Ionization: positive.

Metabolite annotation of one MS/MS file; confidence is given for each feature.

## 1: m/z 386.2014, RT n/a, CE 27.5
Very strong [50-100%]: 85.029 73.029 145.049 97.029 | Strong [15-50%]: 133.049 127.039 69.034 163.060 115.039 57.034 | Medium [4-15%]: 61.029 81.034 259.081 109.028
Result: Likely formula C15H28O10 ([M+NH4]+, ion C15H32NO10+).

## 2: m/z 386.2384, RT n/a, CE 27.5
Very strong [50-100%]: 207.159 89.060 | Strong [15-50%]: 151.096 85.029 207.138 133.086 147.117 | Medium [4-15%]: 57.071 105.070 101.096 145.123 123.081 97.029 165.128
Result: Likely formula C16H32O9 ([M+NH4]+, ion C16H36NO9+). Likely class: Organooxygen compounds.
Ranked candidates for C16H32O9 [M+NH4]+: CCCCOCCOCCOCCOC1OC(CO)C(O)C(O)C1O (in silico): 0.22; none of these: 0.78

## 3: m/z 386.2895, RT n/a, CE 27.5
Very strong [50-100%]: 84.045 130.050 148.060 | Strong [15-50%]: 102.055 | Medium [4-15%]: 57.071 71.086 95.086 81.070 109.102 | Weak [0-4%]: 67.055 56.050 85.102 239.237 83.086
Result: [M+H]+ of C21H39NO5; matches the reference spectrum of CCCCCCCCCCCCCCCC(=O)NC(CCC(=O)O)C(=O)O. Branching and double-bond position are not determined by this spectrum.

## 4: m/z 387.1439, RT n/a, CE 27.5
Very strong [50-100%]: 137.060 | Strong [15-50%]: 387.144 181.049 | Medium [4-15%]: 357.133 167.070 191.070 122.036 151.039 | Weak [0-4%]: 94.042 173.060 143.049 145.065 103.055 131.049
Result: The ion is C21H23O7+.

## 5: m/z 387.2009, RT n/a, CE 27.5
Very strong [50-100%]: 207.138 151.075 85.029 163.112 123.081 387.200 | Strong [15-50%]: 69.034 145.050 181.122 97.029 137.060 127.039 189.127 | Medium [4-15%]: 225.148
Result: The ion is C19H31O8+.

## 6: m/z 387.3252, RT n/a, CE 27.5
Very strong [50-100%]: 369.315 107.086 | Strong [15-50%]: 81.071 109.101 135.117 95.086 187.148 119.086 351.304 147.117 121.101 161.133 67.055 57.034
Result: The ion is C26H43O2+. Likely class: Steroids and steroid derivatives.

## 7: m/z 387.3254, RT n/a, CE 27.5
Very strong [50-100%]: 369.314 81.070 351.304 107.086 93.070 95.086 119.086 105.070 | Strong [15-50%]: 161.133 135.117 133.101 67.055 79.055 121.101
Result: The ion is C26H43O2+. Likely class: Steroids and steroid derivatives.

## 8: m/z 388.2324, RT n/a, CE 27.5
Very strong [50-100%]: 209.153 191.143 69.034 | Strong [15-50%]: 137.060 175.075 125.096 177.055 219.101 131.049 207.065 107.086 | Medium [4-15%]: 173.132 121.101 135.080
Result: Likely formula C19H30O7 ([M+NH4]+, ion C19H34NO7+).

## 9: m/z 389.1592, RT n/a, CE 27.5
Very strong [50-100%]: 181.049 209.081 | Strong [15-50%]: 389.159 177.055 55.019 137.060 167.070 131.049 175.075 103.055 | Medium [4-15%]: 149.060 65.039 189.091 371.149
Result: The ion is C21H25O7+. Likely class: Furanoid lignans.

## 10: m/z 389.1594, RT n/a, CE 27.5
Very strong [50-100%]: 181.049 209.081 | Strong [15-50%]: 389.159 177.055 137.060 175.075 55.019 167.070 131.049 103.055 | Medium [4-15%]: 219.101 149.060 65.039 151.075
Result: The ion is C21H25O7+. Likely class: Furanoid lignans.

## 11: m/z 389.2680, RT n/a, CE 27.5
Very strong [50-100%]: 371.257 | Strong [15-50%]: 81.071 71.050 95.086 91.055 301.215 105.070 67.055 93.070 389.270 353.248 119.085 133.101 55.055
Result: The ion is C24H37O4+.

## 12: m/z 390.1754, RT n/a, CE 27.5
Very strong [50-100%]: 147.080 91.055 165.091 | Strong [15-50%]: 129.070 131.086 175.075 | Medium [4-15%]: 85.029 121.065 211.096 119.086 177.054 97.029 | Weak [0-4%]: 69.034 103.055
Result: Likely formula C17H24O9 ([M+NH4]+, ion C17H28NO9+).

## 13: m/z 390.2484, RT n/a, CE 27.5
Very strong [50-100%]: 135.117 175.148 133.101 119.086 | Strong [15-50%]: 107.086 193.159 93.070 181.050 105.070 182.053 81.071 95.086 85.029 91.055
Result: Likely formula C19H32O7 ([M+NH4]+, ion C19H36NO7+). Likely class: Prenol lipids.

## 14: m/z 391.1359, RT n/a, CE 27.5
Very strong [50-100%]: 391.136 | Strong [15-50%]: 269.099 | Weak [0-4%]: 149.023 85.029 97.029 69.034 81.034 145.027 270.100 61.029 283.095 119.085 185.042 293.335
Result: Likely formula C18H24O8 ([M+Na]+, ion C18H24NaO8+).

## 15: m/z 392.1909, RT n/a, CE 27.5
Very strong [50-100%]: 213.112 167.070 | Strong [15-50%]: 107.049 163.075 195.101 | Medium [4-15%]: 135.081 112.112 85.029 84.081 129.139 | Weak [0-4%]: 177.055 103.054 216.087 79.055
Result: The ion is C17H30NO9+. Likely class: Organooxygen compounds.

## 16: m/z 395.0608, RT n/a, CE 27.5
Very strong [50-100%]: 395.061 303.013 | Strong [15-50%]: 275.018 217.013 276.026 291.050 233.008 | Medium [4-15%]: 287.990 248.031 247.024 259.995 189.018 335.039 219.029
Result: The ion is C17H15O11+.

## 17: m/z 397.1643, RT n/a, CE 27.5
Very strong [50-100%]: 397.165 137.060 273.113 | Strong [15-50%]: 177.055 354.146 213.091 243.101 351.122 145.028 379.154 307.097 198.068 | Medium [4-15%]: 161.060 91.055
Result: The ion is C23H25O6+.

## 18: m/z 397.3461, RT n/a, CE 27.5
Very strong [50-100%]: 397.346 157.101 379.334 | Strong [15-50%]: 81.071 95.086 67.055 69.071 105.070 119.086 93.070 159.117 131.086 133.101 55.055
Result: The ion is C28H45O+. Likely class: Steroids and steroid derivatives.

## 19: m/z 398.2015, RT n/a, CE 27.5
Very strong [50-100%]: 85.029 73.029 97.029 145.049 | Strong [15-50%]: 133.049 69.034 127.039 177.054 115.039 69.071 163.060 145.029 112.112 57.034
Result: The ion is C16H32NO10+. Likely class: Fatty Acyls.

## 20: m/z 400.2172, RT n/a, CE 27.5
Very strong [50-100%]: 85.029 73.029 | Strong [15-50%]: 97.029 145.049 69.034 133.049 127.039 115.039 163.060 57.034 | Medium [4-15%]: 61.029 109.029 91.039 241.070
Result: Likely formula C16H30O10 ([M+NH4]+, ion C16H34NO10+). Likely class: Fatty Acyls.
Ranked candidates for C16H30O10 [M+NH4]+: CC(C)CCOC1OC(COC2OCC(O)C(O)C2O)C(O)C(O)C1O: 0.10; CCCCCOC1OC(COC2OCC(O)C(O)C2O)C(O)C(O)C1O (in silico): 0.08; none of these: 0.82

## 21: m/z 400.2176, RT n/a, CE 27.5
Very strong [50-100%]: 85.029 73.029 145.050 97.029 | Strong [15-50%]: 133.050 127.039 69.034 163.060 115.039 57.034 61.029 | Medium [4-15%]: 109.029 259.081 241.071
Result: Likely formula C16H30O10 ([M+NH4]+, ion C16H34NO10+). Likely class: Fatty Acyls.
Ranked candidates for C16H30O10 [M+NH4]+: CC(C)CCOC1OC(COC2OCC(O)C(O)C2O)C(O)C(O)C1O: 0.10; CCCCCOC1OC(COC2OCC(O)C(O)C2O)C(O)C(O)C1O (in silico): 0.08; none of these: 0.82

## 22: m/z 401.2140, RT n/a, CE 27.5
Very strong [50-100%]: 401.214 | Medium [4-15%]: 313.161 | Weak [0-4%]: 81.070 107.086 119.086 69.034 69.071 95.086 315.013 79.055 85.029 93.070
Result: Likely formula C18H34O8 ([M+Na]+, ion C18H34NaO8+).

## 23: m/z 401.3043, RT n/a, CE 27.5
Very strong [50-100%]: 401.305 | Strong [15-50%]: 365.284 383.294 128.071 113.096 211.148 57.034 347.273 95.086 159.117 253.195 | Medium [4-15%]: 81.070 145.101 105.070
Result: The ion is C26H41O3+. Likely class: Steroids and steroid derivatives.

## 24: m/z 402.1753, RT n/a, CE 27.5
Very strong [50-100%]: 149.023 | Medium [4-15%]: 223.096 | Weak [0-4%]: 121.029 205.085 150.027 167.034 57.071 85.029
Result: Likely formula C18H24O9 ([M+NH4]+, ion C18H28NO9+). Likely class: Organooxygen compounds.
Ranked candidates for C18H24O9 [M+NH4]+: CCCCOC(=O)c1ccccc1C(=O)OC1OC(CO)C(O)C(O)C1O (in silico): 0.20; CCCCC1(O)OC(=O)c2cccc(OC3OC(CO)C(O)C(O)C3O)c21: 0.05; none of these: 0.75

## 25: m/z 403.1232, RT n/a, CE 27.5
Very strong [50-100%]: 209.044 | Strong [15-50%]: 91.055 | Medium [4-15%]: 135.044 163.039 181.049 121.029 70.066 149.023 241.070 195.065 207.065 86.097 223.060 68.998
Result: Likely formula C17H22O11 ([M+H]+, ion C17H23O11+).
Ranked candidates for C17H22O11 [M+H]+: 10-methylixoside, COC(=O)C1=CCC2C(C(=O)O)=COC(OC3OC(CO)C(O)C(O)C3O)C12: 0.17; COC(=O)C1=COC(OC2OC(CO)C(O)C(O)C2O)C2C1C(=O)C1OC12C (in silico): 0.05; Apodanthoside (Not validated), COC(=O)C1=COC(OC2OC(CO)C(O)C(O)C2O)C2C(C(=O)O)C=CC12: 0.04; none of these: 0.74

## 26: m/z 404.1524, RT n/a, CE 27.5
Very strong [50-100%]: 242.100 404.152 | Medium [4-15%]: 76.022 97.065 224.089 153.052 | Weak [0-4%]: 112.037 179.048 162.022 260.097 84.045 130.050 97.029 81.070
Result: Likely formula C15H27NO10 ([M+Na]+, ion C15H27NNaO10+). Likely class: Fatty Acyls.
Ranked candidates for C15H27NO10 [M+Na]+: CC(C)(COC1OC(CO)C(O)C(O)C1O)C(O)C(=O)NCCC(=O)O: 0.13; CC(C)(CO)C(O)C(=O)NCCC(=O)OC1OC(CO)C(O)C(O)C1O (in silico): 0.04; none of these: 0.83

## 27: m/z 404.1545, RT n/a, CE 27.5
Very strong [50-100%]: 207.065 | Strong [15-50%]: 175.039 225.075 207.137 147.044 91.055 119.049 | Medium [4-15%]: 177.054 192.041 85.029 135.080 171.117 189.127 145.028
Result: The ion is C17H26NO10+.

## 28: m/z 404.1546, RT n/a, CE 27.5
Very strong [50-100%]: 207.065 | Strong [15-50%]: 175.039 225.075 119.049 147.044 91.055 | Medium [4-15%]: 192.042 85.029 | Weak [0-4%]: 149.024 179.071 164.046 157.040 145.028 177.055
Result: Likely formula C17H22O10 ([M+NH4]+, ion C17H26NO10+). Likely class: Organooxygen compounds.
Ranked candidates for C17H22O10 [M+NH4]+: Sinapic acid O-glucoside, COc1cc(C=CC(=O)O)cc(OC)c1OC1OC(CO)C(O)C(O)C1O: 0.49; Sinapoylhexoside, COc1cc(C=CC(=O)OC2OC(CO)C(O)C(O)C2O)cc(OC)c1O: 0.18; none of these: 0.33

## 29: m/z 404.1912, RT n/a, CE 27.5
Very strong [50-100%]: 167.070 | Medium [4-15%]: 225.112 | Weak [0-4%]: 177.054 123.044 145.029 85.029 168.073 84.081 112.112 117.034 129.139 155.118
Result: Likely formula C18H26O9 ([M+NH4]+, ion C18H30NO9+). Likely class: Organooxygen compounds.
Ranked candidates for C18H26O9 [M+NH4]+: COc1cc(CCC(C)=O)cc(OC)c1OC1OC(CO)C(O)C(O)C1O (in silico): 0.17; none of these: 0.83

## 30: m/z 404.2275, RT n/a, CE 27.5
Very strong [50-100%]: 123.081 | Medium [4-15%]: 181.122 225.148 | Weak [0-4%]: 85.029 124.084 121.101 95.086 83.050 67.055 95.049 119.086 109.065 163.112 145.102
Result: Likely formula C19H30O8 ([M+NH4]+, ion C19H34NO8+).
Ranked candidates for C19H30O8 [M+NH4]+: CC1=CC(=O)CC(C)(C)C1C1OC1C(C)OC1OC(CO)C(O)C(O)C1O (in silico): 0.07; CC(=O)CCC1=C(C)C(=O)C(OC2OC(CO)C(O)C(O)C2O)CC1(C)C: 0.06; none of these: 0.87
